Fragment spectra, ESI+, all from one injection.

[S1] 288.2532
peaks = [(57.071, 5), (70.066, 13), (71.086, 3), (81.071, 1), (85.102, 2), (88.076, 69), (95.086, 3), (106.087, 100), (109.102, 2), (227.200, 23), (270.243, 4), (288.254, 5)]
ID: [M+H]+ of Lauryl diethanolamide (C16H33NO3); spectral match. CCCCCCCCCCCC(=O)N(CCO)CCO The spectrum does not place double bonds or branches. Retention 553 s.
Peak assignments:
288.254 C16H34NO3+ precursor
270.243 C16H32NO2+ (loss of H2O)
227.200 C14H27O2+ (loss of C2H7NO)
109.102 C8H13+ (loss of C8H21NO3)
106.087 C4H12NO2+ (loss of C12H22O)
95.086 C7H11+ (loss of C9H23NO3)
88.076 C4H10NO+
85.102 C6H13+
81.071 C6H9+
71.086 C5H11+
70.066 C4H8N+
57.071 C4H9+

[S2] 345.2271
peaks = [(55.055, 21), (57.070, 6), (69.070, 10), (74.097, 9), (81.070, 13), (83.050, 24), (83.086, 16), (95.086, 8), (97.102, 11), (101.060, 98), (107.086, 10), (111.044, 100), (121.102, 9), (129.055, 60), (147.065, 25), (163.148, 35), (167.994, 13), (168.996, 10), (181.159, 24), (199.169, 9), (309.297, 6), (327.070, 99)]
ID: Likely formula C18H32O6 ([M+H]+, ion C18H33O6+). Estimated probability 0.94. Retention 553 s.
Structure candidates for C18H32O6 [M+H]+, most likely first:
O=C(O)CCCCCCCCCCCOC(=O)CCCCC(=O)O (in silico), p=12%
not listed, p=88%
Peak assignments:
199.169 C12H23O2+ (loss of C6H10O4)
181.159 C12H21O+ (loss of C6H12O5)
163.148 C12H19+ (loss of C6H14O6)
147.065 C6H11O4+ (loss of C12H22O2)
129.055 C6H9O3+
121.102 C9H13+
111.044 C6H7O2+
107.086 C8H11+
101.060 C5H9O2+
97.102 C7H13+
95.086 C7H11+
83.086 C6H11+
83.050 C5H7O+
81.070 C6H9+
69.070 C5H9+
57.070 C4H9+
55.055 C4H7+

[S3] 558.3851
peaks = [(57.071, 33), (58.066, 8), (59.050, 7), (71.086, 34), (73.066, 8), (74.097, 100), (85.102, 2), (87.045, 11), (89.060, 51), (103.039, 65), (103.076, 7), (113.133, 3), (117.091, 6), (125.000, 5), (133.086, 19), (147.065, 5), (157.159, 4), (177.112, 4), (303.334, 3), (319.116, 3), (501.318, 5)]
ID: Ion formula C26H56NO11+; adduct and structure open. Estimated probability 1.00. Retention 554 s.
Peak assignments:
177.112 C8H17O4+
157.159 C10H21O+
133.086 C6H13O3+
117.091 C6H13O2+
103.076 C5H11O2+
103.039 C4H7O3+
89.060 C4H9O2+
87.045 C4H7O2+
73.066 C4H9O+
71.086 C5H11+
59.050 C3H7O+
57.071 C4H9+

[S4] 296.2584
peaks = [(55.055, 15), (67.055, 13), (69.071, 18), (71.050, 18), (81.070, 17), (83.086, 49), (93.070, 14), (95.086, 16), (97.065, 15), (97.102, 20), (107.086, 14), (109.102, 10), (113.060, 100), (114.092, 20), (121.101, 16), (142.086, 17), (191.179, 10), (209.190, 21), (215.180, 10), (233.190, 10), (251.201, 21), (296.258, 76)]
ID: Ion formula C18H34NO2+; adduct and structure open. Estimated probability 0.98. Retention 554 s.
Peak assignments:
296.258 C18H34NO2+ precursor
251.201 C16H27O2+ (loss of C2H7N)
233.190 C16H25O+ (loss of C2H9NO)
215.180 C16H23+ (loss of C2H11NO2)
209.190 C14H25O+ (loss of C4H9NO)
191.179 C14H23+ (loss of C4H11NO2)
142.086 C7H12NO2+ (loss of C11H22)
121.101 C9H13+ (loss of C9H21NO2)
114.092 C6H12NO+ (loss of C12H22O)
113.060 C6H9O2+ (loss of C12H25N)
109.102 C8H13+ (loss of C10H21NO2)
107.086 C8H11+ (loss of C10H23NO2)
97.102 C7H13+ (loss of C11H21NO2)
97.065 C6H9O+ (loss of C12H25NO)
95.086 C7H11+
93.070 C7H9+
83.086 C6H11+
81.070 C6H9+
71.050 C4H7O+
69.071 C5H9+
67.055 C5H7+
55.055 C4H7+

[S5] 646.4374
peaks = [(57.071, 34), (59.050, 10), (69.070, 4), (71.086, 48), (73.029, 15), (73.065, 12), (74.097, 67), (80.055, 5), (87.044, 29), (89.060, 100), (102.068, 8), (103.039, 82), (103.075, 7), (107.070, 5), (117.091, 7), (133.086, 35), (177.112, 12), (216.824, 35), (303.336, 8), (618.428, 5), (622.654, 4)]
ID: Ion formula C30H64NO13+; adduct and structure open. Estimated probability 0.99. Retention 554 s.
Peak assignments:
177.112 C8H17O4+
133.086 C6H13O3+
117.091 C6H13O2+
107.070 C4H11O3+
103.075 C5H11O2+
103.039 C4H7O3+
89.060 C4H9O2+
87.044 C4H7O2+
73.065 C4H9O+
73.029 C3H5O2+
71.086 C5H11+
69.070 C5H9+
59.050 C3H7O+
57.071 C4H9+

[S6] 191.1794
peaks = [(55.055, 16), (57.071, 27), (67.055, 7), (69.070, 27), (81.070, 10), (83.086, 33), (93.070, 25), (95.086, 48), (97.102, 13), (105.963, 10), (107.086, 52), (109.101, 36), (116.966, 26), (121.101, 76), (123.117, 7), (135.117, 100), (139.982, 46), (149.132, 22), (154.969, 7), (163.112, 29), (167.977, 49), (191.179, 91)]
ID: Ion formula C14H23+; adduct and structure open. Estimated probability 0.98. Retention 555 s.
Peak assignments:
191.179 C14H23+ precursor
149.132 C11H17+ (loss of C3H6)
135.117 C10H15+ (loss of C4H8)
123.117 C9H15+ (loss of C5H8)
121.101 C9H13+ (loss of C5H10)
109.101 C8H13+ (loss of C6H10)
107.086 C8H11+ (loss of C6H12)
97.102 C7H13+ (loss of C7H10)
95.086 C7H11+ (loss of C7H12)
93.070 C7H9+ (loss of C7H14)
83.086 C6H11+ (loss of C8H12)
81.070 C6H9+ (loss of C8H14)
69.070 C5H9+ (loss of C9H14)
67.055 C5H7+ (loss of C9H16)
57.071 C4H9+ (loss of C10H14)
55.055 C4H7+ (loss of C10H16)

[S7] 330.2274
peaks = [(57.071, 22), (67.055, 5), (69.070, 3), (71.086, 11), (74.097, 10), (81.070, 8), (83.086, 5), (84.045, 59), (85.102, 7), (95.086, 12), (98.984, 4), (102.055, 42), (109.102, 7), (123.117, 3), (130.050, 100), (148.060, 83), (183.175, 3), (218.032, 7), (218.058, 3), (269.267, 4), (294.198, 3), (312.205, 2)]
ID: Putatively glutamate dodecanoic acid (C17H31NO5, [M+H]+): CCCCCCCCCCCC(=O)NC(CCC(=O)O)C(=O)O Chain isomers are possible. Retention 556 s.
Peak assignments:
183.175 C12H23O+ (loss of C5H9NO4)
148.060 C5H10NO4+ (loss of C12H22O)
130.050 C5H8NO3+
123.117 C9H15+
109.102 C8H13+
102.055 C4H8NO2+
95.086 C7H11+
85.102 C6H13+
84.045 C4H6NO+
83.086 C6H11+
81.070 C6H9+
71.086 C5H11+
69.070 C5H9+
67.055 C5H7+
57.071 C4H9+

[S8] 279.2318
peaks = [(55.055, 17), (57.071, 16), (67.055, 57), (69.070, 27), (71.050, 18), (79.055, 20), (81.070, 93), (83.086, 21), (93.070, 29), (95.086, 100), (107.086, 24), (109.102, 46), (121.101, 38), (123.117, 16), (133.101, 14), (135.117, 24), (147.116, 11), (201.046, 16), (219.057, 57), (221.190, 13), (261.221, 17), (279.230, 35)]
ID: Ion formula C18H31O2+; adduct and structure open. Estimated probability 1.00. Retention 557 s.
Peak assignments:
279.230 C18H31O2+ precursor
261.221 C18H29O+ (loss of H2O)
147.116 C11H15+ (loss of C7H16O2)
135.117 C10H15+ (loss of C8H16O2)
133.101 C10H13+ (loss of C8H18O2)
123.117 C9H15+ (loss of C9H16O2)
121.101 C9H13+ (loss of C9H18O2)
109.102 C8H13+ (loss of C10H18O2)
107.086 C8H11+ (loss of C10H20O2)
95.086 C7H11+ (loss of C11H20O2)
93.070 C7H9+ (loss of C11H22O2)
83.086 C6H11+ (loss of C12H20O2)
81.070 C6H9+ (loss of C12H22O2)
79.055 C6H7+
71.050 C4H7O+
69.070 C5H9+
67.055 C5H7+
57.071 C4H9+
55.055 C4H7+

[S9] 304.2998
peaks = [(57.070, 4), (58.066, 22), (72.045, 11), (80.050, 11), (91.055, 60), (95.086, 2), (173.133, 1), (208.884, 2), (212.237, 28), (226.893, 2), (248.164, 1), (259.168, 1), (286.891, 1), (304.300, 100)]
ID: [M]+ of C21H38N: Benzododecinium, CCCCCCCCCCCC[N+](C)(C)Cc1ccccc1, or an isomer much like it. Estimated probability 0.94. Retention 557 s.
Structure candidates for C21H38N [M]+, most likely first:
Benzododecinium, CCCCCCCCCCCC[N+](C)(C)Cc1ccccc1, p=94%
not listed, p=6%
Peak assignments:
304.300 C21H38N+ precursor
212.237 C14H30N+ (loss of C7H8)
91.055 C7H7+
80.050 C5H6N+
58.066 C3H8N+
57.070 C4H9+

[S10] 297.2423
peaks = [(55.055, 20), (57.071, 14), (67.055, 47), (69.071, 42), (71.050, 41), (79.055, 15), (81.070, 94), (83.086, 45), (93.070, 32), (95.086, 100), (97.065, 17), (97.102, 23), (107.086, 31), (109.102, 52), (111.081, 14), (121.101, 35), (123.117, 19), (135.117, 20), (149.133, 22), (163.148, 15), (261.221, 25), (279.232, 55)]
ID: Ion formula C18H33O3+; adduct and structure open. Estimated probability 1.00. Retention 558 s.
Peak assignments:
261.221 C18H29O+ (loss of 2 H2O)
163.148 C12H19+ (loss of C6H14O3)
149.133 C11H17+ (loss of C7H16O3)
135.117 C10H15+ (loss of C8H18O3)
123.117 C9H15+ (loss of C9H18O3)
121.101 C9H13+ (loss of C9H20O3)
111.081 C7H11O+ (loss of C11H22O2)
109.102 C8H13+ (loss of C10H20O3)
107.086 C8H11+ (loss of C10H22O3)
97.102 C7H13+
97.065 C6H9O+
95.086 C7H11+
93.070 C7H9+
83.086 C6H11+
81.070 C6H9+
79.055 C6H7+
71.050 C4H7O+
69.071 C5H9+
67.055 C5H7+
57.071 C4H9+
55.055 C4H7+

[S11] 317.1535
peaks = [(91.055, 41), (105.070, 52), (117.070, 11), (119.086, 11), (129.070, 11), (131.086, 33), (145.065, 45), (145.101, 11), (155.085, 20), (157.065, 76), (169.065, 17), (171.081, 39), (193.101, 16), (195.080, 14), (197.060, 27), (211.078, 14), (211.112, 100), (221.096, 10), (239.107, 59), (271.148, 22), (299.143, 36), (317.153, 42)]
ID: Ion formula C22H21O2+; adduct and structure open. Estimated probability 0.99. Retention 559 s.
Peak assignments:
317.153 C22H21O2+ precursor
239.107 C16H15O2+ (loss of C6H6)
221.096 C16H13O+ (loss of C6H8O)
211.112 C15H15O+ (loss of C7H6O)
197.060 C13H9O2+ (loss of C9H12)
193.101 C15H13+ (loss of C7H8O2)
171.081 C12H11O+ (loss of C10H10O)
169.065 C12H9O+ (loss of C10H12O)
157.065 C11H9O+ (loss of C11H12O)
155.085 C12H11+ (loss of C10H10O2)
145.101 C11H13+ (loss of C11H8O2)
145.065 C10H9O+ (loss of C12H12O)
131.086 C10H11+ (loss of C12H10O2)
129.070 C10H9+ (loss of C12H12O2)
119.086 C9H11+ (loss of C13H10O2)
117.070 C9H9+
105.070 C8H9+
91.055 C7H7+

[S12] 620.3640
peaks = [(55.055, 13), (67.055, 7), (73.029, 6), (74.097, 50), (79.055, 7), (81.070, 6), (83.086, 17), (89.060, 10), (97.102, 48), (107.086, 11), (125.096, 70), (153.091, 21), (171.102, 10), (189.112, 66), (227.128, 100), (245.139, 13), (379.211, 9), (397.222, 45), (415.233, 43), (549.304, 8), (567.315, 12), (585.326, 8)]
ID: Ion formula C30H54NO12+; adduct and structure open. Estimated probability 0.99. Retention 560 s.
Peak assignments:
245.139 C12H21O5+
227.128 C12H19O4+
189.112 C9H17O4+
171.102 C9H15O3+
153.091 C9H13O2+
125.096 C8H13O+
107.086 C8H11+
97.102 C7H13+
89.060 C4H9O2+
83.086 C6H11+
81.070 C6H9+
79.055 C6H7+
73.029 C3H5O2+
67.055 C5H7+
55.055 C4H7+

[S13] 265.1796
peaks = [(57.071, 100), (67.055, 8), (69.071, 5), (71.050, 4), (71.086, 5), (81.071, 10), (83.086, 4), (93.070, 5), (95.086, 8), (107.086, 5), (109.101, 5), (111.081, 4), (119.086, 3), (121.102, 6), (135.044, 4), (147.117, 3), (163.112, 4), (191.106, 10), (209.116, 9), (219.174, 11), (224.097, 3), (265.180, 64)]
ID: Ion formula C16H25O3+; adduct and structure open. Estimated probability 1.00. Retention 561 s.
Peak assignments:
265.180 C16H25O3+ precursor
135.044 C8H7O2+ (loss of C8H18O)
121.102 C9H13+ (loss of C7H12O3)
109.101 C8H13+ (loss of C8H12O3)
107.086 C8H11+ (loss of C8H14O3)
95.086 C7H11+ (loss of C9H14O3)
93.070 C7H9+ (loss of C9H16O3)
81.071 C6H9+ (loss of C10H16O3)
71.086 C5H11+ (loss of C11H14O3)
71.050 C4H7O+ (loss of C12H18O2)
69.071 C5H9+ (loss of C11H16O3)
67.055 C5H7+ (loss of C11H18O3)
57.071 C4H9+

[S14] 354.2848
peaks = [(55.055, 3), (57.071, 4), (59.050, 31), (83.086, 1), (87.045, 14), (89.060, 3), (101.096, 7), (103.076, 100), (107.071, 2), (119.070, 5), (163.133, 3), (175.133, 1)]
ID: Likely formula C17H36O6 ([M+NH4]+, ion C17H40NO6+). Estimated probability 0.95. Retention 562 s.
Structure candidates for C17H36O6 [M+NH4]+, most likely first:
CCCCOCCOCCOCOCCOCCOCCCC, p=42%
not listed, p=58%
Peak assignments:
119.070 C5H11O3+
103.076 C5H11O2+
101.096 C6H13O+
87.045 C4H7O2+
59.050 C3H7O+

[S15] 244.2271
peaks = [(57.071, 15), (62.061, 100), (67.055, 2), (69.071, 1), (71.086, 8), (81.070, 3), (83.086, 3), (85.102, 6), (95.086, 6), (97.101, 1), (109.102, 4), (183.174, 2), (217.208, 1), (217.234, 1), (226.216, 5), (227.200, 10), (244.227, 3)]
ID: Putatively N-lauroylethanolamine (C14H29NO2, [M+H]+): CCCCCCCCCCCC(=O)NCCO Chain, branch and double-bond positions are not determined. Retention 562 s.
Peak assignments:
244.227 C14H30NO2+ precursor
227.200 C14H27O2+ (loss of NH3)
226.216 C14H28NO+ (loss of H2O)
183.174 C12H23O+ (loss of C2H7NO)
109.102 C8H13+ (loss of C6H17NO2)
95.086 C7H11+ (loss of C7H19NO2)
81.070 C6H9+ (loss of C8H21NO2)
71.086 C5H11+ (loss of C9H19NO2)
67.055 C5H7+ (loss of C9H23NO2)
62.061 C2H8NO+ (loss of C12H22O)
57.071 C4H9+ (loss of C10H21NO2)

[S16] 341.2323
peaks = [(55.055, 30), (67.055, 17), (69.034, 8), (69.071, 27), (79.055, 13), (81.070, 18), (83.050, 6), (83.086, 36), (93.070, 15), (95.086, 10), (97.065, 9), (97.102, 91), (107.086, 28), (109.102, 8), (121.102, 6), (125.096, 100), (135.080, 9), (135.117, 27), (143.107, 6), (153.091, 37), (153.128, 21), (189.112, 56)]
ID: Ion formula C19H33O5+; adduct and structure open. Estimated probability 0.97. Retention 563 s.
Peak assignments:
189.112 C9H17O4+ (loss of C10H16O)
153.128 C10H17O+ (loss of C9H16O4)
153.091 C9H13O2+ (loss of C10H20O3)
143.107 C8H15O2+ (loss of C11H18O3)
135.117 C10H15+
135.080 C9H11O+
125.096 C8H13O+
121.102 C9H13+
109.102 C8H13+
107.086 C8H11+
97.102 C7H13+
97.065 C6H9O+
95.086 C7H11+
93.070 C7H9+
83.086 C6H11+
83.050 C5H7O+
81.070 C6H9+
79.055 C6H7+
69.071 C5H9+
69.034 C4H5O+
67.055 C5H7+
55.055 C4H7+

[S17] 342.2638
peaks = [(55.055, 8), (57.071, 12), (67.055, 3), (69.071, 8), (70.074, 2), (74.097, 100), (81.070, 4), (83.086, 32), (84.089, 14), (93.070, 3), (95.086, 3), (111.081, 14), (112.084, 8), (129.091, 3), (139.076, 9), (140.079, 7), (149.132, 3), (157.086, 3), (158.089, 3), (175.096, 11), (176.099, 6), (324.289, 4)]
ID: Ion formula C19H36NO4+; adduct and structure open. Estimated probability 0.97. Retention 565 s.
Peak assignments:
139.076 C8H11O2+
111.081 C7H11O+
83.086 C6H11+
74.097 C4H12N+
69.071 C5H9+
57.071 C4H9+
55.055 C4H7+

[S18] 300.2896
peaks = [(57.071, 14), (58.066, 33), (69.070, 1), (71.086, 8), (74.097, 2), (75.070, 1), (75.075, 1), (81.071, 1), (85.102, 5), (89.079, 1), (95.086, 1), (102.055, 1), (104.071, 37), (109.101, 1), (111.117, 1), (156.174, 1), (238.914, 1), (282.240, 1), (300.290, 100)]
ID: Ion formula C18H38NO2+; adduct and structure open. Estimated probability 1.00. Retention 566 s.
Structure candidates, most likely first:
laurcetium, CCCCCCCCCCCC[N+](C)(C)CC(=O)OCC as [M]+, p=6%
carboxymethyl-dimethyl-tetradecylazanium, CCCCCCCCCCCCCC[N+](C)(C)CC(=O)O as [M+H]+, p=4%
not listed, p=90%
Peak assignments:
300.290 C18H38NO2+ precursor
104.071 C4H10NO2+ (loss of C14H28)
85.102 C6H13+
74.097 C4H12N+
71.086 C5H11+
58.066 C3H8N+
57.071 C4H9+

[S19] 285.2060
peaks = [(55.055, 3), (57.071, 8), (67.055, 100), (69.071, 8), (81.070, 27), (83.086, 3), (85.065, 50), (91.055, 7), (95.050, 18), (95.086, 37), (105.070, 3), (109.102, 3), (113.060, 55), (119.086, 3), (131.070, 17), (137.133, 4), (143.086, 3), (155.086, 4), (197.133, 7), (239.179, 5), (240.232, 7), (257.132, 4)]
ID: Ion formula C16H29O4+; adduct and structure open. Estimated probability 1.00. Retention 566 s.
Peak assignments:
197.133 C15H17+ (loss of CH12O4)
137.133 C10H17+ (loss of C6H12O4)
131.070 C6H11O3+ (loss of C10H18O)
113.060 C6H9O2+ (loss of C10H20O2)
95.086 C7H11+ (loss of C9H18O4)
95.050 C6H7O+ (loss of C10H22O3)
91.055 C7H7+ (loss of C9H22O4)
85.065 C5H9O+
81.070 C6H9+
69.071 C5H9+
67.055 C5H7+
57.071 C4H9+

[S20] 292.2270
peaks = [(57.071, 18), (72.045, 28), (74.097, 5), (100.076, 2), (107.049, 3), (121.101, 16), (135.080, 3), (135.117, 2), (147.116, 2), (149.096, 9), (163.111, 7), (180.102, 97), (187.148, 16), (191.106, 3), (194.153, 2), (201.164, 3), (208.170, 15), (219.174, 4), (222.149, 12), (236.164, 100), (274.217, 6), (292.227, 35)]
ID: Likely formula C18H29NO2 ([M+H]+, ion C18H30NO2+). Estimated probability 0.93. Retention 566 s.
Structure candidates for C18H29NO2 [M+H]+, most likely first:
3-(3,5-ditert-butyl-4-hydroxyphenyl)-2-methylpropanamide, CC(Cc1cc(C(C)(C)C)c(O)c(C(C)(C)C)c1)C(N)=O, p=13%
not listed, p=87%
Peak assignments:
292.227 C18H30NO2+ precursor
274.217 C18H28NO+ (loss of H2O)
236.164 C14H22NO2+ (loss of C4H8)
222.149 C13H20NO2+ (loss of C5H10)
208.170 C13H22NO+ (loss of C5H8O)
187.148 C14H19+ (loss of C4H11NO2)
180.102 C10H14NO2+ (loss of C8H16)
163.111 C11H15O+ (loss of C7H15NO)
149.096 C10H13O+ (loss of C8H17NO)
121.101 C9H13+ (loss of C9H17NO2)
74.097 C4H12N+
72.045 C3H6NO+
57.071 C4H9+

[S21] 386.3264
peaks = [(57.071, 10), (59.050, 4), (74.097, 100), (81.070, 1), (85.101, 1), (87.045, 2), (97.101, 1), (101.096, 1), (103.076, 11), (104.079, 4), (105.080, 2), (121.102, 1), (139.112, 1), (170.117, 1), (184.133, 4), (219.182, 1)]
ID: Ion formula C22H44NO4+; adduct and structure open. Estimated probability 0.97. Retention 566 s.
Peak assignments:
103.076 C5H11O2+
74.097 C4H12N+
59.050 C3H7O+
57.071 C4H9+

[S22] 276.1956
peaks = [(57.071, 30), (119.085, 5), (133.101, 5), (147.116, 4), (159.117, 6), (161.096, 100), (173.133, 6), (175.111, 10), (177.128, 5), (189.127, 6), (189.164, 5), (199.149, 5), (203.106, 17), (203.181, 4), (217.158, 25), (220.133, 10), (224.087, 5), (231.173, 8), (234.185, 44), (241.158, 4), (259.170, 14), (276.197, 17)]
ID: Ion formula C17H26NO2+; adduct and structure open. Estimated probability 0.98. Retention 567 s.
Peak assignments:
276.197 C17H26NO2+ precursor
259.170 C17H23O2+ (loss of NH3)
220.133 C13H18NO2+ (loss of C4H8)
203.181 C15H23+ (loss of C2H3NO2)
199.149 C15H19+ (loss of C2H7NO2)
189.164 C14H21+ (loss of C3H5NO2)
189.127 C13H17O+ (loss of C4H9NO)
177.128 C12H17O+ (loss of C5H9NO)
175.111 C12H15O+ (loss of C5H11NO)
173.133 C13H17+ (loss of C4H9NO2)
161.096 C11H13O+ (loss of C6H13NO)
159.117 C12H15+ (loss of C5H11NO2)
133.101 C10H13+ (loss of C7H13NO2)
119.085 C9H11+ (loss of C8H15NO2)
57.071 C4H9+

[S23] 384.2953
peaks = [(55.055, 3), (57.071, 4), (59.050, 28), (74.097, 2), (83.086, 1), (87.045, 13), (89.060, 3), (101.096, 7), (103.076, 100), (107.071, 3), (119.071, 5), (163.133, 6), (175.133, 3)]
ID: Likely formula C18H38O7 ([M+NH4]+, ion C18H42NO7+). Estimated probability 0.94. Retention 568 s.
Structure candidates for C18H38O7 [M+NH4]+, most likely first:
CCCCOCCOCCOCOCOCCOCCOCCCC (in silico), p=21%
not listed, p=79%
Peak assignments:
163.133 C8H19O3+
119.071 C5H11O3+
103.076 C5H11O2+
101.096 C6H13O+
87.045 C4H7O2+
59.050 C3H7O+
57.071 C4H9+

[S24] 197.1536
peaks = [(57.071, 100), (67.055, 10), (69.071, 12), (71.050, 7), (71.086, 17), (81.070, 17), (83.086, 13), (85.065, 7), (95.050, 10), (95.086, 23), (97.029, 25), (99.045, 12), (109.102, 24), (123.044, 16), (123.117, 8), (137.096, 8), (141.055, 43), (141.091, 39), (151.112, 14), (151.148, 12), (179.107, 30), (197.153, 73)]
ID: Ion formula C12H21O2+; adduct and structure open. Estimated probability 1.00. Retention 570 s.
Peak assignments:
197.153 C12H21O2+ precursor
151.148 C11H19+ (loss of CH2O2)
151.112 C10H15O+ (loss of C2H6O)
141.091 C8H13O2+ (loss of C4H8)
137.096 C9H13O+ (loss of C3H8O)
123.117 C9H15+ (loss of C3H6O2)
109.102 C8H13+ (loss of C4H8O2)
99.045 C5H7O2+ (loss of C7H14)
97.029 C5H5O2+ (loss of C7H16)
95.086 C7H11+ (loss of C5H10O2)
95.050 C6H7O+ (loss of C6H14O)
85.065 C5H9O+ (loss of C7H12O)
83.086 C6H11+ (loss of C6H10O2)
81.070 C6H9+ (loss of C6H12O2)
71.086 C5H11+ (loss of C7H10O2)
71.050 C4H7O+ (loss of C8H14O)
69.071 C5H9+ (loss of C7H12O2)
67.055 C5H7+ (loss of C7H14O2)
57.071 C4H9+ (loss of C8H12O2)

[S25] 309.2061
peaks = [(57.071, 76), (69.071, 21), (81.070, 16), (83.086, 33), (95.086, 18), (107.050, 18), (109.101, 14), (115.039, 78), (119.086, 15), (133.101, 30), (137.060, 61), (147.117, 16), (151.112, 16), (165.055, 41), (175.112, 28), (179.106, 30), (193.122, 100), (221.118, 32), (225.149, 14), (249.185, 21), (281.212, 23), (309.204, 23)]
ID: Ion formula C18H29O4+; adduct and structure open. Estimated probability 1.00. Retention 570 s.
Peak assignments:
309.204 C18H29O4+ precursor
281.212 C17H29O3+ (loss of CO)
249.185 C16H25O2+ (loss of C2H4O2)
225.149 C13H21O3+ (loss of C5H8O)
221.118 C13H17O3+ (loss of C5H12O)
193.122 C12H17O2+ (loss of C6H12O2)
179.106 C11H15O2+ (loss of C7H14O2)
175.112 C12H15O+ (loss of C6H14O3)
165.055 C9H9O3+ (loss of C9H20O)
151.112 C10H15O+ (loss of C8H14O3)
147.117 C11H15+ (loss of C7H14O4)
137.060 C8H9O2+ (loss of C10H20O2)
133.101 C10H13+ (loss of C8H16O4)
119.086 C9H11+ (loss of C9H18O4)
115.039 C5H7O3+ (loss of C13H22O)
109.101 C8H13+
107.050 C7H7O+
95.086 C7H11+
83.086 C6H11+
81.070 C6H9+
69.071 C5H9+
57.071 C4H9+

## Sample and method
Instrument: Q Exactive HF
Preparation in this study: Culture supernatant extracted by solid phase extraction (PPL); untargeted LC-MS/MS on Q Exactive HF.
Extract: solid phase extraction (PPL)
Run type: medium control
Study: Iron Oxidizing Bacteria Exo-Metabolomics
Tags: Non-targeted Metabolomics, Iron Oxidizing Bacteria, Exo-Metabolome
